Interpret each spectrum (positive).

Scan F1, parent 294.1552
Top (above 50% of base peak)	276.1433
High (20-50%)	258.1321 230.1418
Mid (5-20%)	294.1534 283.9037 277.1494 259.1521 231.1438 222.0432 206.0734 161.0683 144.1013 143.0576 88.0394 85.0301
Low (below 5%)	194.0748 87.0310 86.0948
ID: Composition C12H24NO7+; not identified further. Confidence 0.96. It comes off at 0.5 min.
Assigned peaks: 294.1534: C12H24NO7+ (precursor) | 276.1433: C12H22NO6+ (H2O lost) | 258.1321: C12H20NO5+ (2 H2O lost) | 144.1013: C7H14NO2+ | 88.0394: C3H6NO2+

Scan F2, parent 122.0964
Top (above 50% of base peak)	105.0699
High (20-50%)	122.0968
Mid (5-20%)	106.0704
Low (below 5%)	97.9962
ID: Composition C8H12N+; not identified further. Confidence 1.00. It comes off at 1.0 min.
Assigned peaks: 122.0968: C8H12N+ (precursor) | 105.0699: C8H9+ (NH3 lost)

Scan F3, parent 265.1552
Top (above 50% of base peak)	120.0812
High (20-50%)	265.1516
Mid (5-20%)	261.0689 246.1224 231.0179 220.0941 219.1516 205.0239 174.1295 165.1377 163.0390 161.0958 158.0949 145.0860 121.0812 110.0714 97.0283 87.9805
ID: Likely formula C14H20N2O3 ([M+H]+, ion C14H21N2O3+). Class: Carboxylic acids and derivatives. Confidence 0.92. It comes off at 2.1 min.
Assigned peaks: 265.1516: C14H21N2O3+ (precursor) | 165.1377: C10H17N2+ | 163.0390: C9H7O3+ | 161.0958: C11H13O+ | 145.0860: C7H13O3+ | 120.0812: C8H10N+ | 97.0283: C5H5O2+
Candidates for C14H20N2O3 [M+H]+, with the chance of each: Phenylalanylvaline, CC(C)C(NC(=O)C(N)Cc1ccccc1)C(=O)O: 0.23 | something else: 0.77

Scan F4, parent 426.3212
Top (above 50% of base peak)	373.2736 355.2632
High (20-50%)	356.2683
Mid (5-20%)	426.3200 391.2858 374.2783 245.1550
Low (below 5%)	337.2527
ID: C24H40O5, seen as [M+NH4]+. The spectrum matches cholic acid, CC(CCC(=O)O)C1CCC2C3C(O)CC4CC(O)CCC4(C)C3CC(O)C12C (MSI level 2). It comes off at 4.7 min.
Assigned peaks: 426.3200: C24H44NO5+ (precursor) | 373.2736: C24H37O3+ (2 H2O + NH3 lost) | 355.2632: C24H35O2+ (H9NO3 lost) | 337.2527: C24H33O+ (H11NO4 lost)

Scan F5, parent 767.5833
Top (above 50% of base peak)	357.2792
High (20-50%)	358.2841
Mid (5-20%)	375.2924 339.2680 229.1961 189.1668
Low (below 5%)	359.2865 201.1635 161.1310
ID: Composition C48H79O7+; not identified further. Another ion of the same compound would help confirm this. Confidence 0.90. It comes off at 4.8 min.
Assigned peaks: 357.2792: C24H37O2+ | 339.2680: C24H35O+ | 201.1635: C15H21+

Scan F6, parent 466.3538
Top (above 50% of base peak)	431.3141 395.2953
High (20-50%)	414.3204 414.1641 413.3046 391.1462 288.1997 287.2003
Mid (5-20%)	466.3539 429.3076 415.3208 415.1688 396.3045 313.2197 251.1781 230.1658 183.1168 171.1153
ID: Composition C27H48NO5+; not identified further. Class: Steroids and steroid derivatives. Confidence 0.97. It comes off at 5.1 min.
Assigned peaks: 466.3539: C27H48NO5+ (precursor) | 431.3141: C27H43O4+ (H2O + NH3 lost) | 414.3204: C23H44NO5+ (C4H4 lost) | 413.3046: C27H41O3+ (2 H2O + NH3 lost) | 395.2953: C27H39O2+ (H9NO3 lost) | 251.1781: C19H23+ | 230.1658: C16H22O+• | 183.1168: C14H15+

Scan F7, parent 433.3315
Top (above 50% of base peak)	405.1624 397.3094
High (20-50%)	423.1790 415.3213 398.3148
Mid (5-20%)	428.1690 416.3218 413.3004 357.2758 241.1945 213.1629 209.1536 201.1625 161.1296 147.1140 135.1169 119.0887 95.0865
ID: Composition C27H45O4+; not identified further. Confidence 1.00. It comes off at 5.5 min.
Assigned peaks: 415.3213: C27H43O3+ (H2O lost) | 397.3094: C27H41O2+ (2 H2O lost) | 241.1945: C18H25+ | 213.1629: C16H21+ | 209.1536: C13H21O2+ | 201.1625: C15H21+ | 135.1169: C10H15+

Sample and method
Sample origin: Homo sapiens
Instrument: maXis
Study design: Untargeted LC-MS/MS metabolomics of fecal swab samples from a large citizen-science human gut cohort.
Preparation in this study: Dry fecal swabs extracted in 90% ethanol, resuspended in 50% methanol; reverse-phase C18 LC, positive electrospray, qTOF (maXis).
Clinical group: unhealthy (not otherwise specified)
Material: feces
Extract: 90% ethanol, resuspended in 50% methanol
Title: AmericanGut3K dataset
